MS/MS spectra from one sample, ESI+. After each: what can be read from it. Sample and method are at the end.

{"spectrum_id": "S1", "z": "1+", "precursor_mz": 716.5215, "Mz": [575.503, 576.508, 573.486, 577.514, 574.488, 148.996, 571.470, 595.474, 239.237, 593.450], "abundance": [1000, 347, 177, 137, 85, 82, 56, 56, 49, 47], "ion": ["C37H67O4+", "", "C37H65O4+", "", "", "", "C37H63O4+", "", "C16H31O+", ""]}
-> [M+H]+ of PE 34:2, C39H74NO8P (rule-based lipid annotation). Retention time: 542 s.

{"spectrum_id": "S2", "z": "1+", "precursor_mz": 730.5400, "Mz": [184.074, 601.520, 602.520, 730.544, 185.076, 603.531, 263.235, 183.044, 149.135, 337.271], "abundance": [1000, 416, 216, 97, 90, 66, 55, 51, 49, 45], "ion": ["C5H15NO4P+", "C39H69O4+", "", "precursor", "", "", "", "C12H7O2+", "", ""]}
-> PC 32:2, C40H76NO8P, [M+H]+; phosphatidylcholine by its class-specific fragments. Retention time: 547 s.

{"spectrum_id": "S3", "z": "1+", "precursor_mz": 312.3263, "Mz": [312.326, 88.076, 149.058, 310.307, 242.284, 89.080, 105.034, 88.052, 71.087], "abundance": [1000, 140, 20, 19, 14, 11, 10, 8, 8], "ion": ["precursor", "C4H10NO+", "", "", "C16H36N+ loss of C4H6O", "", "", "", ""]}
-> Ion C20H42NO+, likely [M+H]+ of C20H41NO; structure open. Retention time: 566 s.
Chance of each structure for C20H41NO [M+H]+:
  N-hexadecylbutanamide, CCCCCCCCCCCCCCCCNC(=O)CCC, p=0.06
  4-hexadecylmorpholine, CCCCCCCCCCCCCCCCN1CCOCC1, p=0.04
  N-hexadecyl-2-methylpropanamide, CCCCCCCCCCCCCCCCNC(=O)C(C)C, p=0.04
  other, p=0.86

{"spectrum_id": "S4", "z": "1+", "precursor_mz": 742.5363, "Mz": [601.520, 148.998, 602.522, 597.489, 619.470, 306.278, 603.530, 598.490, 620.472, 337.272], "abundance": [1000, 542, 477, 454, 368, 280, 203, 161, 99, 68], "ion": ["C39H69O4+", "", "", "C39H65O4+", "C34H68O7P+", "C20H36NO+", "", "", "", "C21H37O3+"]}
-> phosphatidylethanolamine; PE 36:3; C41H76NO8P; [M+H]+. Retention time: 567 s.

{"spectrum_id": "S5", "z": "1+", "precursor_mz": 613.4824, "Mz": [613.483, 335.258, 261.220, 595.473, 337.273, 259.205, 147.116, 109.101, 336.262, 121.102], "abundance": [1000, 436, 211, 168, 122, 114, 102, 100, 100, 96], "ion": ["precursor", "C21H35O3+", "C18H29O+", "C39H63O4+ loss of H2O", "C21H37O3+", "C18H27O+", "C11H15+", "C8H13+", "", "C9H13+"]}
-> The ion is C39H65O5+. Class: Glycerolipids. Retention time: 577 s.

{"spectrum_id": "S6", "z": "1+", "precursor_mz": 756.5545, "Mz": [184.073, 754.543, 756.552, 575.502, 185.076], "abundance": [1000, 245, 107, 62, 51], "ion": ["C5H15NO4P+", "", "precursor", "C37H67O4+", ""]}
-> Lipid: PC 34:3 (C42H78NO8P, [M+H]+). Retention time: 579 s.

{"spectrum_id": "S7", "z": "1+", "precursor_mz": 732.5617, "Mz": [552.498, 570.509, 280.263, 553.501, 262.253, 298.273, 534.487, 571.513, 272.258, 263.241], "abundance": [1000, 411, 408, 369, 299, 248, 199, 164, 106, 84], "ion": ["C34H66NO4+", "C34H68NO5+", "C18H34NO+", "", "C18H32N+", "C18H36NO2+", "C34H64NO3+", "", "C16H34NO2+", ""]}
-> Ion C40H78NO10+, likely [M+H]+ of C40H77NO10; structure open. Class: Sphingolipids. Retention time: 580 s.

{"spectrum_id": "S8", "z": "1+", "precursor_mz": 675.6762, "Mz": [338.341, 339.345, 321.315, 303.304, 322.319, 135.117, 149.132, 142.123, 111.117, 170.154], "abundance": [1000, 261, 229, 122, 57, 54, 44, 37, 36, 33], "ion": ["C22H44NO+", "", "C22H41O+", "C22H39+", "", "C10H15+", "C11H17+", "", "", ""]}
-> The ion is C44H87N2O2+. Class: Fatty Acyls. Retention time: 585 s.

{"spectrum_id": "S9", "z": "1+", "precursor_mz": 736.4901, "Mz": [595.472, 596.475, 277.180, 589.445, 597.487, 590.450, 553.503, 137.059, 249.183, 306.280], "abundance": [1000, 457, 456, 376, 315, 220, 179, 115, 100, 99], "ion": ["C39H63O4+", "", "C17H25O3+", "", "C39H65O4+", "", "", "C8H9O2+", "", "C20H36NO+"]}
-> phosphatidylethanolamine; PE 36:6; C41H70NO8P; [M+H]+. Retention time: 586 s.

{"spectrum_id": "S10", "z": "1+", "precursor_mz": 585.4510, "Mz": [585.451, 335.259, 307.228, 567.442, 147.116, 133.101, 135.116, 121.100, 149.133, 161.132], "abundance": [1000, 216, 189, 165, 137, 130, 120, 104, 103, 92], "ion": ["precursor", "C21H35O3+", "C19H31O3+", "C37H59O4+ loss of H2O", "C11H15+", "C10H13+", "C10H15+", "C9H13+", "C11H17+", "C12H17+"]}
-> The ion is C37H61O5+. Class: Glycerolipids. Retention time: 587 s.

{"spectrum_id": "S11", "z": "1+", "precursor_mz": 734.5778, "Mz": [554.513, 282.279, 572.523, 609.450, 555.518, 264.265, 610.455, 300.291, 283.285, 275.204], "abundance": [1000, 705, 473, 471, 414, 235, 211, 181, 160, 150], "ion": ["C34H68NO4+", "C18H36NO+", "C34H70NO5+", "", "", "", "", "C18H38NO2+", "", ""]}
-> Ion C40H80NO10+, likely [M+H]+ of C40H79NO10; structure open. Retention time: 599 s.

{"spectrum_id": "S12", "z": "1+", "precursor_mz": 340.3573, "Mz": [340.357, 88.076, 338.340, 270.317], "abundance": [1000, 134, 13, 8], "ion": ["precursor", "C4H10NO+", "", "C18H40N+ loss of C4H6O"]}
-> Ion C22H46NO+, likely [M+H]+ of C22H45NO; structure open. Retention time: 602 s.
Chance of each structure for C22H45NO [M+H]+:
  N-octadecylbutanamide, CCCCCCCCCCCCCCCCCCNC(=O)CCC, p=0.11
  4-octadecylmorpholine, CCCCCCCCCCCCCCCCCCN1CCOCC1, p=0.06
  2-methyl-N-octadecylpropanamide, CCCCCCCCCCCCCCCCCCNC(=O)C(C)C, p=0.03
  other, p=0.80

{"spectrum_id": "S13", "z": "1+", "precursor_mz": 718.5375, "Mz": [575.503, 597.487, 148.997, 576.506, 573.487, 595.470, 551.505, 263.237, 239.235, 467.253], "abundance": [1000, 762, 638, 384, 162, 149, 78, 75, 71, 70], "ion": ["C37H67O4+", "", "", "", "C37H65O4+", "C32H68O7P+", "", "C18H31O+", "", ""]}
-> The ion is C39H77NO8P+. Retention time: 604 s.

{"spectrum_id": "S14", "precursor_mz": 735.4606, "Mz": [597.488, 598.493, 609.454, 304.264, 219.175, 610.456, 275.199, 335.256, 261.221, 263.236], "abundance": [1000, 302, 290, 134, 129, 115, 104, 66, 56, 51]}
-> Unassigned. Retention time: 605 s.

{"spectrum_id": "S15", "z": "1+", "precursor_mz": 716.5669, "Mz": [536.503, 537.507, 554.515, 282.279, 575.504, 264.269, 272.258, 555.517, 576.507, 538.512], "abundance": [1000, 377, 280, 233, 179, 118, 117, 107, 77, 75], "ion": ["C34H66NO3+", "", "C34H68NO4+", "C18H36NO+", "C37H67O4+", "C18H34N+", "C16H34NO2+", "", "", ""]}
-> Ion C40H78NO9+, likely [M+H]+ of C40H77NO9; structure open. Class: Sphingolipids. Retention time: 608 s.

{"spectrum_id": "S16", "z": "1+", "precursor_mz": 738.5068, "Mz": [597.487, 598.492, 304.263, 335.257, 599.495, 609.451, 305.267, 263.239, 610.456, 336.264], "abundance": [1000, 432, 321, 221, 99, 80, 73, 48, 45, 44], "ion": ["C39H65O4+", "", "C20H34NO+", "C21H35O3+", "", "", "", "", "", ""]}
-> Level 3: PE 36:5 | C41H72NO8P | [M+H]+. Only the total of carbons and double bonds is known. Retention time: 608 s.

{"spectrum_id": "S17", "z": "1+", "precursor_mz": 613.4827, "Mz": [613.483, 335.258, 261.221, 595.472, 259.205, 337.273, 135.117, 133.101, 147.117, 149.132], "abundance": [1000, 356, 204, 166, 130, 126, 112, 107, 99, 99], "ion": ["precursor", "C21H35O3+", "C18H29O+", "C39H63O4+ loss of H2O", "C18H27O+", "C21H37O3+", "C10H15+", "C10H13+", "C11H15+", "C11H17+"]}
-> The ion is C39H65O5+. Class: Glycerolipids. Retention time: 610 s.

{"spectrum_id": "S18", "z": "1+", "precursor_mz": 589.4841, "Mz": [589.483, 311.258, 335.259, 571.469, 261.221, 572.476, 309.241, 121.100, 497.435, 337.271], "abundance": [1000, 711, 505, 502, 330, 247, 235, 227, 227, 224], "ion": ["precursor", "C19H35O3+", "C21H35O3+", "C37H63O4+ loss of H2O", "C18H29O+", "", "C19H33O3+", "C9H13+", "C34H57O2+ loss of C3H8O3", ""]}
-> Ion C37H65O5+, likely [M+H]+ of C37H64O5; structure open. Class: Glycerolipids. Retention time: 626 s.

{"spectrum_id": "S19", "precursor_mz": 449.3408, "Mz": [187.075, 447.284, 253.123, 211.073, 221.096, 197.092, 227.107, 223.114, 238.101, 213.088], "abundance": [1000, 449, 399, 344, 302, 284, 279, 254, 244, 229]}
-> Unknown. Retention time: 628 s.

{"spectrum_id": "S20", "z": "1+", "precursor_mz": 758.5647, "Mz": [184.073, 573.488, 575.503, 576.507, 574.490, 758.569, 183.041, 313.273, 239.236, 185.074], "abundance": [1000, 763, 758, 270, 264, 113, 66, 63, 57, 55], "ion": ["C5H15NO4P+", "C37H65O4+", "C37H67O4+", "", "", "precursor", "C5H12O5P+", "C19H37O3+", "C16H31O+", ""]}
-> Lipid: PC 34:2 (C42H80NO8P, [M+H]+). Retention time: 644 s.

{"spectrum_id": "S21", "z": "1+", "precursor_mz": 699.4961, "Mz": [573.488, 575.503, 574.491, 576.507, 313.273, 183.041, 239.237, 261.221, 95.086, 109.101], "abundance": [1000, 964, 415, 298, 191, 165, 131, 95, 74, 67], "ion": ["C37H65O4+", "C37H67O4+", "", "", "C19H37O3+", "C5H12O5P+", "C16H31O+", "C18H29O+", "C7H11+", "C8H13+"]}
-> [M+H]+ of C39H71O8P: CCC=CCC=CCC=CCCCCCCCC(=O)OC(COC(=O)CCCCCCCCCCCCCCC)COP(=O)(O)OCC, or an isomer much like it. Class: Glycerophospholipids. Retention time: 651 s.
Chance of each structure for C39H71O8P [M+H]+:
  CCC=CCC=CCC=CCCCCCCCC(=O)OC(COC(=O)CCCCCCCCCCCCCCC)COP(=O)(O)OCC, p=0.47
  other, p=0.53

{"spectrum_id": "S22", "z": "1+", "precursor_mz": 554.5140, "Mz": [536.502, 282.278, 537.507, 264.268, 272.257, 283.287, 551.635, 265.270, 551.499, 552.567], "abundance": [1000, 612, 400, 283, 174, 153, 130, 83, 76, 71], "ion": ["C34H66NO3+ loss of H2O", "C18H36NO+", "", "C18H34N+", "C16H34NO2+", "", "", "", "", ""]}
-> Ion C34H68NO4+, likely [M+H]+ of C34H67NO4; structure open. Class: Sphingolipids. Retention time: 655 s.

{"spectrum_id": "S23", "z": "1+", "precursor_mz": 721.4772, "Mz": [148.997, 721.479, 597.485, 599.502, 595.469, 575.503, 596.474, 573.487, 598.490, 576.507], "abundance": [1000, 461, 438, 428, 399, 300, 182, 174, 141, 128], "ion": ["C2H7NaO4P+", "precursor", "C37H66NaO4+", "C37H68NaO4+", "", "", "", "", "", ""]}
-> [M+Na]+ of C39H71O8P: CCC=CCC=CCC=CCCCCCCCC(=O)OC(COC(=O)CCCCCCCCCCCCCCC)COP(=O)(O)OCC, or an isomer much like it. Class: Glycerophospholipids. Retention time: 656 s.
Chance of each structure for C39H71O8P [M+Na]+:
  CCC=CCC=CCC=CCCCCCCCC(=O)OC(COC(=O)CCCCCCCCCCCCCCC)COP(=O)(O)OCC, p=0.32
  CCCC=CCC=CCCCCCCCC(=O)OC(COC(=O)CCCCCCCC=CCCCCCCCC)COP(=O)(O)OCC, p=0.04
  CCC=CCC=CCC=CCCCCCCCCCC(=O)OC(COC(=O)CCCCCCCCCCCCC)COP(=O)(O)OCC, p=0.03
  other, p=0.61

{"spectrum_id": "S24", "z": "1+", "precursor_mz": 747.4921, "Mz": [148.997, 747.495, 621.485, 623.500, 573.489, 601.518, 575.500, 622.489, 574.493, 745.476], "abundance": [1000, 544, 382, 323, 305, 287, 226, 189, 163, 145], "ion": ["C2H7NaO4P+", "precursor", "", "C39H68NaO4+", "C37H65O4+", "", "", "", "", ""]}
-> Ion C41H73NaO8P+, likely [M+Na]+ of C41H73O8P; structure open. Class: Glycerophospholipids. Retention time: 658 s.
Chance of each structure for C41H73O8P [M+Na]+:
  CCCCCC=CCC=CCCCCCCCC(=O)OCC(COP(=O)(O)OCC)OC(=O)CCCCCCCC=CCC=CCCCCC, p=0.30
  CCCC=CCC=CCCCCCCCC(=O)OCC(COP(=O)(O)OCC)OC(=O)CCCCCCCCCC=CCC=CCCCCC, p=0.07
  CCCCC=CCC=CCCCCCCCC(=O)OCC(COP(=O)(O)OCC)OC(=O)CCCCCCCC=CCC=CCCCCCC, p=0.03
  other, p=0.60

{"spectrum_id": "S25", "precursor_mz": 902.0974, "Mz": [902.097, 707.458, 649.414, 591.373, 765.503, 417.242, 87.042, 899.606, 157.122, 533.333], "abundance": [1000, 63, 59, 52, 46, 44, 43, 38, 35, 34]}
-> Unassigned. Retention time: 670 s.

{"spectrum_id": "S26", "z": "1+", "precursor_mz": 758.5646, "Mz": [184.073, 573.487, 575.502, 574.492, 576.504, 758.570, 337.167, 755.456, 335.152, 183.041], "abundance": [1000, 533, 519, 232, 129, 97, 89, 72, 62, 57], "ion": ["C5H15NO4P+", "C37H65O4+", "C37H67O4+", "", "", "precursor", "", "", "", "C5H12O5P+"]}
-> phosphatidylcholine; PC 34:2; C42H80NO8P; [M+H]+. Retention time: 676 s.

{"spectrum_id": "S27", "z": "1+", "precursor_mz": 699.4961, "Mz": [575.502, 573.488, 574.492, 576.506, 313.273, 183.041, 239.237, 261.221, 571.475, 95.086], "abundance": [1000, 990, 406, 314, 200, 160, 140, 90, 69, 67], "ion": ["C37H67O4+", "C37H65O4+", "", "", "C19H37O3+", "C5H12O5P+", "C16H31O+", "C18H29O+", "C37H63O4+", "C7H11+"]}
-> [M+H]+ of C39H71O8P: CCC=CCC=CCC=CCCCCCCCC(=O)OC(COC(=O)CCCCCCCCCCCCCCC)COP(=O)(O)OCC, or an isomer much like it. Class: Glycerophospholipids. Retention time: 683 s.
Chance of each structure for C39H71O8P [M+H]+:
  CCC=CCC=CCC=CCCCCCCCC(=O)OC(COC(=O)CCCCCCCCCCCCCCC)COP(=O)(O)OCC, p=0.46
  other, p=0.54

{"spectrum_id": "S28", "z": "1+", "precursor_mz": 721.4783, "Mz": [595.470, 148.997, 596.475, 721.478, 597.483, 575.501, 573.487, 335.257, 599.503, 261.220], "abundance": [1000, 897, 466, 381, 340, 202, 151, 133, 121, 117], "ion": ["", "C2H7NaO4P+", "", "precursor", "C37H66NaO4+", "", "", "C21H35O3+", "C37H68NaO4+", "C18H29O+"]}
-> Ion C39H71NaO8P+, likely [M+Na]+ of C39H71O8P; structure open. Class: Glycerophospholipids. Retention time: 695 s.
Chance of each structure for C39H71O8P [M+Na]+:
  CCC=CCC=CCC=CCCCCCCCC(=O)OC(COC(=O)CCCCCCCCCCCCCCC)COP(=O)(O)OCC, p=0.30
  CCC=CCC=CCC=CCCCCCCCC(=O)OCC(COP(=O)(O)OCC)OC(=O)CCCCCCCCCCCCCCC (in silico), p=0.06
  CCCCC=CCCCCCCCC(=O)OCC(COP(=O)(O)OCC)OC(=O)CCCCCCCCCC=CCC=CCCCCC, p=0.05
  other, p=0.59

{"spectrum_id": "S29", "z": "1+", "precursor_mz": 595.4713, "Mz": [595.471, 121.101, 261.221, 95.086, 135.117, 93.070, 109.101, 131.084, 107.083, 173.131], "abundance": [1000, 268, 164, 154, 150, 111, 102, 80, 79, 74], "ion": ["precursor", "C9H13+", "C18H29O+", "C7H11+", "C10H15+", "C7H9+", "C8H13+", "", "", ""]}
-> The ion is C39H63O4+. Retention time: 700 s.

{"spectrum_id": "S30", "z": "1+", "precursor_mz": 721.4787, "Mz": [595.470, 148.997, 596.473, 721.478, 597.483, 575.500, 573.485, 261.220, 335.256, 598.486], "abundance": [1000, 776, 413, 406, 307, 169, 154, 117, 116, 81], "ion": ["", "C2H7NaO4P+", "", "precursor", "C37H66NaO4+", "", "", "", "C19H36NaO3+", ""]}
-> Ion C39H71NaO8P+, likely [M+Na]+ of C39H71O8P; structure open. Class: Glycerophospholipids. Retention time: 730 s.
Chance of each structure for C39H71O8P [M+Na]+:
  CCC=CCC=CCC=CCCCCCCCC(=O)OC(COC(=O)CCCCCCCCCCCCCCC)COP(=O)(O)OCC, p=0.30
  CCC=CCC=CCC=CCCCCCCCC(=O)OCC(COP(=O)(O)OCC)OC(=O)CCCCCCCCCCCCCCC (in silico), p=0.06
  CCCCC=CCCCCCCCC(=O)OCC(COP(=O)(O)OCC)OC(=O)CCCCCCCCCC=CCC=CCCCCC, p=0.05
  other, p=0.59

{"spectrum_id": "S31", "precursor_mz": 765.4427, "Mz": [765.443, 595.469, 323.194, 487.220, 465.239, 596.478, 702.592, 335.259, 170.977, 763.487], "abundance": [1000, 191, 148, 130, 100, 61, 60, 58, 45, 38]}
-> No confident match or formula. Retention time: 736 s.

{"spectrum_id": "S32", "z": "1+", "precursor_mz": 699.4934, "Mz": [571.474, 575.500, 573.487, 572.472, 574.490, 183.041, 576.506, 261.219, 313.273, 135.116], "abundance": [1000, 707, 674, 334, 307, 210, 208, 140, 125, 123], "ion": ["C37H63O4+", "C37H67O4+", "C37H65O4+", "", "", "C5H12O5P+", "", "", "C19H37O3+", ""]}
-> Ion C39H72O8P+, likely [M+H]+ of C39H71O8P; structure open. Class: Glycerophospholipids. Retention time: 763 s.
Chance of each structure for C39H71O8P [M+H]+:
  CCC=CCC=CCC=CCCCCCCCC(=O)OC(COC(=O)CCCCCCCCCCCCCCC)COP(=O)(O)OCC, p=0.30
  CCC=CCC=CCC=CCCCCCCCC(=O)OCC(COP(=O)(O)OCC)OC(=O)CCCCCCCCCCCCCCC (in silico), p=0.04
  other, p=0.66

{"spectrum_id": "S33", "z": "1+", "precursor_mz": 745.4764, "Mz": [148.997, 745.476, 619.469, 620.473, 597.487, 598.489, 465.236, 743.461, 167.008, 617.454], "abundance": [1000, 706, 614, 275, 256, 114, 108, 98, 94, 88], "ion": ["C2H7NaO4P+", "precursor", "", "", "", "", "C23H39NaO6P+", "", "C2H9NaO5P+", ""]}
-> Ion C41H71NaO8P+, likely [M+Na]+ of C41H71O8P; structure open. Retention time: 769 s.
Chance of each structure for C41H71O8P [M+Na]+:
  CCC=CCC=CCC=CCCCCCCCC(=O)OC(COC(=O)CCCCCCCC=CCC=CCCCCC)COP(=O)(O)OCC, p=0.30
  other, p=0.70

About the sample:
Source given for the study: food metagenome
MS platform: maXis
Setting: food
Method: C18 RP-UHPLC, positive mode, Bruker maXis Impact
Food type: Radish_raw
Material: radish root
Extract: ethanol
Study: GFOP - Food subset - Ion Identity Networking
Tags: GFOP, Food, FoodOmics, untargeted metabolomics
